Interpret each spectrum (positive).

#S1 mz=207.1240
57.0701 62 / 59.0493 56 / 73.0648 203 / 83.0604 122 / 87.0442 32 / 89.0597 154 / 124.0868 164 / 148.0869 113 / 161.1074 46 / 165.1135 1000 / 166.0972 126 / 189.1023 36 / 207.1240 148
Composition C10H15N4O+; not identified further. It comes off at 2.1 min.
Fragment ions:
57.0701 = C4H9+
59.0493 = C3H7O+
73.0648 = C4H9O+
83.0604 = C4H7N2+
124.0868 = C6H10N3+ (loss of C4H5NO)
148.0869 = C8H10N3+ (loss of C2H5NO)
165.1135 = C8H13N4+ (loss of C2H2O)
166.0972 = C8H12N3O+ (loss of C2H3N)
207.1240 = C10H15N4O+ precursor

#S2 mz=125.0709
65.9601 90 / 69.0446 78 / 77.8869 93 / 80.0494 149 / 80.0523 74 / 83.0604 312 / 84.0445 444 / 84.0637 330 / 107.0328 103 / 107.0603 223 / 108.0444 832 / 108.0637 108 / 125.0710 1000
Composition C6H9N2O+; not identified further. It comes off at 1.9 min.
Fragment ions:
69.0446 = C3H5N2+ (loss of C3H4O)
80.0494 = C5H6N+ (loss of CH3NO)
83.0604 = C4H7N2+ (loss of C2H2O)
84.0445 = C4H6NO+ (loss of C2H3N)
107.0603 = C6H7N2+ (loss of H2O)
108.0444 = C6H6NO+ (loss of NH3)
125.0710 = C6H9N2O+ precursor

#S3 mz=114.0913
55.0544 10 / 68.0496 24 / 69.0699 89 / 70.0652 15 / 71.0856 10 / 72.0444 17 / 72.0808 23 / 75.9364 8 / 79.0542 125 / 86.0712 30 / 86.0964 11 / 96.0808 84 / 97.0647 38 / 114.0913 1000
Composition C6H12NO+; not identified further. It comes off at 2.1 min.
Fragment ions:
55.0544 = C4H7+ (loss of C2H5NO)
68.0496 = C4H6N+ (loss of C2H6O)
69.0699 = C5H9+ (loss of CH3NO)
70.0652 = C4H8N+ (loss of C2H4O)
71.0856 = C5H11+ (loss of HNCO)
72.0444 = C3H6NO+ (loss of C3H6)
72.0808 = C4H10N+ (loss of C2H2O)
79.0542 = C6H7+ (loss of H2O + NH3)
86.0964 = C5H12N+ (loss of CO)
96.0808 = C6H10N+ (loss of H2O)
97.0647 = C6H9O+ (loss of NH3)
114.0913 = C6H12NO+ precursor

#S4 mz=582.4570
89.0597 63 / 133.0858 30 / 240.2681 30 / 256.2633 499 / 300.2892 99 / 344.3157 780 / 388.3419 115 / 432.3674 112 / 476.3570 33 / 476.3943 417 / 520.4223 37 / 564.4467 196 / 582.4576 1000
Ion C30H64NO9+; neutral C30H63NO9, RDBE 0; structure open. It comes off at 1.8 min.
Fragment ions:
89.0597 = C4H9O2+
256.2633 = C16H34NO+
300.2892 = C18H38NO2+
344.3157 = C20H42NO3+
388.3419 = C22H46NO4+
432.3674 = C24H50NO5+
476.3943 = C26H54NO6+
520.4223 = C28H58NO7+ (loss of C2H6O2)
564.4467 = C30H62NO8+ (loss of H2O)
582.4576 = C30H64NO9+ precursor

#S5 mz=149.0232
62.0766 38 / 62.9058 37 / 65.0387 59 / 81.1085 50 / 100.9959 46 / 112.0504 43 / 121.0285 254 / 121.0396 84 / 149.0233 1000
Composition C8H5O3+; not identified further. It comes off at 1.8 min.
Fragment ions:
65.0387 = C5H5+ (loss of C3O3)
121.0285 = C7H5O2+ (loss of CO)
149.0233 = C8H5O3+ precursor

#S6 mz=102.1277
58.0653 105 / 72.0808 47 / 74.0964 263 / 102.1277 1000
Ion C6H16N+, likely [M+H]+ of C6H15N; structure open. Class: Organonitrogen compounds. It comes off at 2.1 min.
Possible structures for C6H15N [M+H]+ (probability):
Triethylamine, CCN(CC)CC 0.45
none of these 0.55
Fragment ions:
58.0653 = C3H8N+ (loss of C3H8)
72.0808 = C4H10N+ (loss of C2H6)
74.0964 = C4H12N+ (loss of C2H4)
102.1277 = C6H16N+ precursor

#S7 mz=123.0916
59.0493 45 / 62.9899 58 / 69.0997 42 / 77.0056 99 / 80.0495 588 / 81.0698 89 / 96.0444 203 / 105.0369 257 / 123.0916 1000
Ion C7H11N2+, likely [M+H]+ of C7H10N2; structure open. It comes off at 1.9 min.
Possible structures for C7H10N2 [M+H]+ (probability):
N-methyl-N-(3-pyridylmethyl)amine, CNCc1cccnc1 0.09
N,N-dimethylpyridin-2-amine, CN(C)c1ccccn1 0.06
none of these 0.85
Fragment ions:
80.0495 = C5H6N+ (loss of C2H5N)
81.0698 = C6H9+ (loss of CH2N2)
123.0916 = C7H11N2+ precursor

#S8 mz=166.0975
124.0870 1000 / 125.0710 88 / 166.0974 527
Ion C8H12N3O+, likely [M+H]+ of C8H11N3O; structure open. It comes off at 2.1 min.
Fragment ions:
124.0870 = C6H10N3+ (loss of C2H2O)
125.0710 = C6H9N2O+ (loss of C2H3N)
166.0974 = C8H12N3O+ precursor

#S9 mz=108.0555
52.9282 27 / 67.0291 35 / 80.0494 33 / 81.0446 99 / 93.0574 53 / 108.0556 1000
Composition C5H6N3+; not identified further. It comes off at 1.8 min.
Fragment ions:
67.0291 = C3H3N2+ (loss of C2H3N)
81.0446 = C4H5N2+ (loss of HCN)
108.0556 = C5H6N3+ precursor

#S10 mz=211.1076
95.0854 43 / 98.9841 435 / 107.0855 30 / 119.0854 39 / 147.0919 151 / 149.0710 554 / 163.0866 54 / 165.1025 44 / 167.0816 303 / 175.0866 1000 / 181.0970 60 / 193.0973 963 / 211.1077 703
Ion C10H15N2O3+, likely [M+H]+ of C10H14N2O3; structure open. It comes off at 1.9 min.
Fragment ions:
95.0854 = C7H11+
147.0919 = C9H11N2+ (loss of CH2O2 + H2O)
149.0710 = C8H9N2O+ (loss of C2H6O2)
163.0866 = C9H11N2O+ (loss of CH4O2)
165.1025 = C9H13N2O+ (loss of CH2O2)
167.0816 = C8H11N2O2+ (loss of C2H4O)
175.0866 = C10H11N2O+ (loss of 2 H2O)
181.0970 = C9H13N2O2+ (loss of CH2O)
193.0973 = C10H13N2O2+ (loss of H2O)
211.1077 = C10H15N2O3+ precursor

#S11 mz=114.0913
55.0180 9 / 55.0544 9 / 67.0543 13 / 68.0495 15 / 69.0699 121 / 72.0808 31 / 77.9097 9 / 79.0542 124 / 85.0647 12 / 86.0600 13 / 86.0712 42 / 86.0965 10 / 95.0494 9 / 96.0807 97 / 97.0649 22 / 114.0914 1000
Composition C6H12NO+; not identified further. It comes off at 1.9 min.
Fragment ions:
55.0180 = C3H3O+ (loss of C3H9N)
55.0544 = C4H7+ (loss of C2H5NO)
67.0543 = C5H7+ (loss of CH5NO)
68.0495 = C4H6N+ (loss of C2H6O)
69.0699 = C5H9+ (loss of CH3NO)
72.0808 = C4H10N+ (loss of C2H2O)
79.0542 = C6H7+ (loss of H2O + NH3)
85.0647 = C5H9O+ (loss of CH3N)
86.0600 = C4H8NO+ (loss of C2H4)
86.0965 = C5H12N+ (loss of CO)
96.0807 = C6H10N+ (loss of H2O)
97.0649 = C6H9O+ (loss of NH3)
114.0914 = C6H12NO+ precursor

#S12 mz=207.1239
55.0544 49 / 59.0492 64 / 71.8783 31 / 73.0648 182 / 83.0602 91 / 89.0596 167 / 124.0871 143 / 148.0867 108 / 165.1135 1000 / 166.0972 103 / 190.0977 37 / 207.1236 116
Composition C10H15N4O+; not identified further. It comes off at 1.9 min.
Fragment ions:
55.0544 = C4H7+
59.0492 = C3H7O+
73.0648 = C4H9O+
83.0602 = C4H7N2+
124.0871 = C6H10N3+ (loss of C4H5NO)
148.0867 = C8H10N3+ (loss of C2H5NO)
165.1135 = C8H13N4+ (loss of C2H2O)
166.0972 = C8H12N3O+ (loss of C2H3N)
207.1236 = C10H15N4O+ precursor

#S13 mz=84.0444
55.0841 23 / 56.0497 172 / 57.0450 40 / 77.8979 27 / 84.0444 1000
Ion C4H6NO+, likely [M+H]+ of C4H5NO; structure open. It comes off at 1.8 min.
Fragment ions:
56.0497 = C3H6N+ (loss of CO)
84.0444 = C4H6NO+ precursor

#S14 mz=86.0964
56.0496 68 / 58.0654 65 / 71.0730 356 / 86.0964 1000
Composition C5H12N+; not identified further. It comes off at 1.8 min.
Fragment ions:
56.0496 = C3H6N+ (loss of C2H6)
58.0654 = C3H8N+ (loss of C2H4)
86.0964 = C5H12N+ precursor

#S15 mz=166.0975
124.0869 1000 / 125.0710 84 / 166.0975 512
Ion C8H12N3O+, likely [M+H]+ of C8H11N3O; structure open. It comes off at 1.9 min.
Fragment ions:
124.0869 = C6H10N3+ (loss of C2H2O)
125.0710 = C6H9N2O+ (loss of C2H3N)
166.0975 = C8H12N3O+ precursor

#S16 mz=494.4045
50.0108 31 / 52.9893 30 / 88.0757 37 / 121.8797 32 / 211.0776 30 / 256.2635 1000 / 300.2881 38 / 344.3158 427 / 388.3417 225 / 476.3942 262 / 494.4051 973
Ion C26H56NO7+, likely [M+H]+ of C26H55NO7; structure open. It comes off at 1.8 min.
Possible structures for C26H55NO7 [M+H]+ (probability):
CCCCCCCCCCCCN(CCOCCO)CCOCCOCCOCCOCCO (in silico) 0.09
CCCCCCCCCCCCN(CCOCCOCCO)CCOCCOCCOCCO (in silico) 0.05
CCCCCCCCCCCCN(CCO)CCOCCOCCOCCOCCOCCO (in silico) 0.03
none of these 0.83
Fragment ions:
256.2635 = C16H34NO+
344.3158 = C20H42NO3+
388.3417 = C22H46NO4+
476.3942 = C26H54NO6+ (loss of H2O)
494.4051 = C26H56NO7+ precursor

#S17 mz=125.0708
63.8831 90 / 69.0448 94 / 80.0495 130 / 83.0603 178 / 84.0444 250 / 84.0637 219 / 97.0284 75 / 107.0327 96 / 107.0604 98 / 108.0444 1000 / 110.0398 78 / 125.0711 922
Composition C6H9N2O+; not identified further. It comes off at 2.1 min.
Fragment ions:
69.0448 = C3H5N2+ (loss of C3H4O)
80.0495 = C5H6N+ (loss of CH3NO)
83.0603 = C4H7N2+ (loss of C2H2O)
84.0444 = C4H6NO+ (loss of C2H3N)
107.0604 = C6H7N2+ (loss of H2O)
108.0444 = C6H6NO+ (loss of NH3)
125.0711 = C6H9N2O+ precursor

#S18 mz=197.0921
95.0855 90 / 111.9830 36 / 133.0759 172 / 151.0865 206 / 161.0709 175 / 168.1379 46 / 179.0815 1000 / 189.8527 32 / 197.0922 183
Composition C9H13N2O3+; not identified further. It comes off at 1.9 min.
Fragment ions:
95.0855 = C7H11+
133.0759 = C8H9N2+ (loss of CH2O2 + H2O)
151.0865 = C8H11N2O+ (loss of CH2O2)
161.0709 = C9H9N2O+ (loss of 2 H2O)
179.0815 = C9H11N2O2+ (loss of H2O)
197.0922 = C9H13N2O3+ precursor

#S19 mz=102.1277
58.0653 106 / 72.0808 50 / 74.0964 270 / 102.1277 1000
Ion C6H16N+, likely [M+H]+ of C6H15N; structure open. Class: Organonitrogen compounds. It comes off at 1.9 min.
Possible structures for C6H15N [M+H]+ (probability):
Triethylamine, CCN(CC)CC 0.45
none of these 0.55
Fragment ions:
58.0653 = C3H8N+ (loss of C3H8)
72.0808 = C4H10N+ (loss of C2H6)
74.0964 = C4H12N+ (loss of C2H4)
102.1277 = C6H16N+ precursor

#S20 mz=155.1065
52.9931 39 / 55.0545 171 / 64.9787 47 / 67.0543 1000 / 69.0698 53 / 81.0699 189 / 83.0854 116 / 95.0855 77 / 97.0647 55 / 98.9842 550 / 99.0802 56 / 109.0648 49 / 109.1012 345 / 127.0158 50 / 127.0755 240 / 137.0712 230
Ion C9H15O2+, likely [M+H]+ of C9H14O2; structure open. It comes off at 2.0 min.
Fragment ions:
55.0545 = C4H7+
67.0543 = C5H7+ (loss of C4H8O2)
69.0698 = C5H9+ (loss of C4H6O2)
81.0699 = C6H9+ (loss of C3H6O2)
83.0854 = C6H11+ (loss of C3H4O2)
95.0855 = C7H11+ (loss of C2H4O2)
97.0647 = C6H9O+ (loss of C3H6O)
99.0802 = C6H11O+ (loss of C3H4O)
109.0648 = C7H9O+ (loss of C2H6O)
109.1012 = C8H13+ (loss of CH2O2)
127.0755 = C7H11O2+ (loss of C2H4)

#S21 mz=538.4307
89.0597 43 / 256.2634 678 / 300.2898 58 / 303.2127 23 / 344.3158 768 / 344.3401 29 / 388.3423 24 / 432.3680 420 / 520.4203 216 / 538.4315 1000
Tentative composition C28H60NO8+. It comes off at 1.8 min.
Possible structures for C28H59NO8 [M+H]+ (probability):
CCCCCCCCCCCCN(CCOCCOCCOCCO)CCOCCOCCOCCO 0.20
CCCCCCCCCCCCN(CCOCCO)CCOCCOCCOCCOCCOCCO (in silico) 0.06
none of these 0.74
Fragment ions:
256.2634 = C16H34NO+
300.2898 = C18H38NO2+
344.3158 = C20H42NO3+
432.3680 = C24H50NO5+
520.4203 = C28H58NO7+ (loss of H2O)
538.4315 = C28H60NO8+ precursor

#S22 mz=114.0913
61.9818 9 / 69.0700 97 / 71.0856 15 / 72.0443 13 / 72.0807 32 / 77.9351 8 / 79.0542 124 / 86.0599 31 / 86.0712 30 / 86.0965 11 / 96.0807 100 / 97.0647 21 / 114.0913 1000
Ion C6H12NO+, likely [M+H]+ of C6H11NO; structure open. It comes off at 1.8 min.
Possible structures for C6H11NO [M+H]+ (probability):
Caprolactam, OC1=NCCCCC1 0.35
none of these 0.65
Fragment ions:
69.0700 = C5H9+ (loss of CH3NO)
71.0856 = C5H11+ (loss of HNCO)
72.0443 = C3H6NO+ (loss of C3H6)
72.0807 = C4H10N+ (loss of C2H2O)
79.0542 = C6H7+ (loss of H2O + NH3)
86.0599 = C4H8NO+ (loss of C2H4)
86.0965 = C5H12N+ (loss of CO)
96.0807 = C6H10N+ (loss of H2O)
97.0647 = C6H9O+ (loss of NH3)
114.0913 = C6H12NO+ precursor

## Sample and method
Source: Komagataella phaffii
Acquired on: Q Exactive HF
Method: HILIC BEH Amide, positive mode, Q Exactive HF, ddMS2
Dataset: Komagataella phaffii metabolites BEH Amide 10mM HCOONH4 17min
